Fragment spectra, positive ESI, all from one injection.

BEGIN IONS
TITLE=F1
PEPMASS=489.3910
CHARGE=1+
131.0849 6 C10H11+
137.0954 4 C9H13O+
149.0950 5 C10H13O+
165.0903 6 C10H13O2+
177.0896 21 C11H13O2+
191.1422 5 C13H19O+
233.1528 4 C15H21O2+
401.3759 4 C28H49O+ (loss of C3H4O3)
429.3716 84 C29H49O2+ (loss of C2H4O2)
489.3922 100 precursor
END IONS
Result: Ion formula C31H53O4+; adduct and structure open. Observed at 345 s.

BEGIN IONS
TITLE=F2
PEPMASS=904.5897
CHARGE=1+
341.3047 5 C21H41O3+
627.5323 100 C41H71O4+
887.5634 15 C47H84O13P+ (loss of NH3)
904.5895 14 precursor
END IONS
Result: C47H87NO13P+; most likely C47H83O13P as [M+NH4]+. No structure assigned. Likely class: Glycerophospholipids. Observed at 356 s.

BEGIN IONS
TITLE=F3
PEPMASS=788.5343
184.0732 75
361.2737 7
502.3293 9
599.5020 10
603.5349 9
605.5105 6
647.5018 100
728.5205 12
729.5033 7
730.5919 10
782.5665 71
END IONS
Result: Unassigned. Observed at 363 s.

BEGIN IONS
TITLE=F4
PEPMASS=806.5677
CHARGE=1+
86.0974 2 C5H12N+
124.9995 4 C2H6O4P+
184.0724 38 C5H15NO4P+
184.8575 4
184.9584 3
185.0638 3
185.1667 2
496.3380 4
550.3271 2 C30H49NO6P+
803.9857 13
806.5595 100 precursor
END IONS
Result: Level 3: PC 38:6 | C46H80NO8P | [M+H]+. Observed at 370 s.

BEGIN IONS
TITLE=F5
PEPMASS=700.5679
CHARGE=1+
264.2681 47 C18H34N+
282.2786 5 C18H36NO+
502.4958 12 C34H64NO+
520.5070 49 C34H66NO2+
538.5161 7 C34H68NO3+
682.5593 100 C40H76NO7+ (loss of H2O)
700.5698 33 precursor
END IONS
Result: hexosylceramide; HexCer 18:1;O2/16:0; C40H77NO8; [M+H]+. Double-bond positions are not determined. Observed at 374 s.

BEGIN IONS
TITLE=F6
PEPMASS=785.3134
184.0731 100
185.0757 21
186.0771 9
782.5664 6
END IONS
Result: Unassigned. Observed at 381 s.

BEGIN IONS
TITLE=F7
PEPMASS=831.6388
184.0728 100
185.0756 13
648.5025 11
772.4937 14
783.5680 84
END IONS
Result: Unassigned. Observed at 384 s.

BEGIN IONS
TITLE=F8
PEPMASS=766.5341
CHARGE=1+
184.0729 45 C5H15NO4P+
339.2886 8 C21H39O3+
625.5176 100 C41H69O4+
END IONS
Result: Ion formula C43H77NO8P+; adduct and structure open. Likely class: Glycerophospholipids. Observed at 393 s.

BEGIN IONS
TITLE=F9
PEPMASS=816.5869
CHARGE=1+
184.0726 44 C5H15NO4P+
756.5485 2
758.5684 12
808.5817 41
816.5872 100 precursor
END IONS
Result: ether phosphatidylcholine; PC O-40:8; C48H82NO7P; [M+H]+. Observed at 398 s.

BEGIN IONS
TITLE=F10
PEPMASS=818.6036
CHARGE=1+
184.0728 29 C5H15NO4P+
760.5837 34
796.5860 12
818.6050 100 precursor
END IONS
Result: [M+H]+ of PC O-40:7, C48H84NO7P (rule-based lipid annotation). Observed at 404 s.

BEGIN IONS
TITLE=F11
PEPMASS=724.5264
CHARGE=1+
361.2729 38 C23H37O3+
364.2598 21 C18H39NO4P+
484.2797 3 C25H43NO6P+
583.5059 13 C39H67O3+
724.5252 100 precursor
END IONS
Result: Ion formula C41H75NO7P+; adduct and structure open. Observed at 404 s.

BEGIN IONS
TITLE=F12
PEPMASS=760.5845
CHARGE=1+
86.0970 2 C5H12N+
124.9993 4 C2H6O4P+
184.0723 35 C5H15NO4P+
184.8572 4
184.9586 3
185.0637 4
185.1666 3
496.3369 4 C24H51NO7P+
504.3417 2 C26H51NO6P+
758.1480 11
760.5755 100 precursor
END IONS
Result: phosphatidylcholine; PC 34:1; C42H82NO8P; [M+H]+. Observed at 405 s.

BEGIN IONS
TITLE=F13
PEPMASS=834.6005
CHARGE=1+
124.9993 3 C2H6O4P+
184.0720 34 C5H15NO4P+
184.8622 2
184.9582 2
185.0644 2
185.1662 2
524.3676 2 C26H55NO7P+
831.9240 9
834.5905 100 precursor
END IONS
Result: Fragments are those of a phosphatidylcholine. Mass fits PC 40:6, C48H84NO8P, as [M+H]+. Observed at 409 s.

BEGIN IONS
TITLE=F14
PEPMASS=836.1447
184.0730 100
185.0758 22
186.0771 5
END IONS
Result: Unknown. Observed at 411 s.

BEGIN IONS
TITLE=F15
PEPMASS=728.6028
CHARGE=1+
264.2680 41 C18H34N+
282.2786 4 C18H36NO+
530.5273 13 C36H68NO+
548.5383 48 C36H70NO2+
566.5488 7 C36H72NO3+
710.5911 100 C42H80NO7+ (loss of H2O)
728.6020 36 precursor
END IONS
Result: HexCer 18:1;O2/18:0, C42H81NO8, [M+H]+; hexosylceramide by its class-specific fragments. Double-bond positions are not determined. Observed at 412 s.

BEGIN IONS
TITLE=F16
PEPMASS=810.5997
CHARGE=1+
86.0973 2 C5H12N+
124.9993 4 C2H6O4P+
184.0718 40 C5H15NO4P+
184.8575 4
184.9579 3
185.0635 3
185.1660 3
524.3675 4 C26H55NO7P+
526.3253 2 C28H49NO6P+
808.0023 12
810.5903 100 precursor
END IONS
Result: PC 38:4, C46H84NO8P, [M+H]+; phosphatidylcholine by its class-specific fragments. Observed at 414 s.

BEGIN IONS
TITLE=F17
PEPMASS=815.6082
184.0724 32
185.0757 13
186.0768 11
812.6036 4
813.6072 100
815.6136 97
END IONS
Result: Unknown. Observed at 416 s.

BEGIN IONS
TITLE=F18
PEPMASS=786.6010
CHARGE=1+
124.9995 3 C2H6O4P+
184.0722 36 C5H15NO4P+
184.8589 3
184.9587 3
185.0644 3
185.1664 2
524.3688 3 C26H55NO7P+
784.0798 9
786.5923 100 precursor
END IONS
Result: PC 36:2, C44H84NO8P, [M+H]+; phosphatidylcholine by its class-specific fragments. Only the total of carbons and double bonds is known. Observed at 423 s.

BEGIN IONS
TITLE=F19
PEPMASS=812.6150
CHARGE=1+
124.9995 2 C2H6O4P+
184.0729 32 C5H15NO4P+
184.9599 2
185.0717 2
524.3690 2 C26H55NO7P+
810.0107 6
812.6091 100 precursor
END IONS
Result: [M+H]+ of PC 38:3, C46H86NO8P (rule-based lipid annotation). Observed at 429 s.

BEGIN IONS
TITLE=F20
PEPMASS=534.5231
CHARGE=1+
252.2684 7 C17H34N+
264.2688 91 C18H34N+
282.2789 11 C18H36NO+
516.5131 9 C35H66NO+ (loss of H2O)
534.5240 100 precursor
END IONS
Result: Ion formula C35H68NO2+; adduct and structure open. Likely class: Sphingolipids. Observed at 430 s.

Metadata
Organism: Mus musculus
Sample: material: plasma; treatment: maternal Mediterranean diet plus BPA; time: 10 months
Dataset: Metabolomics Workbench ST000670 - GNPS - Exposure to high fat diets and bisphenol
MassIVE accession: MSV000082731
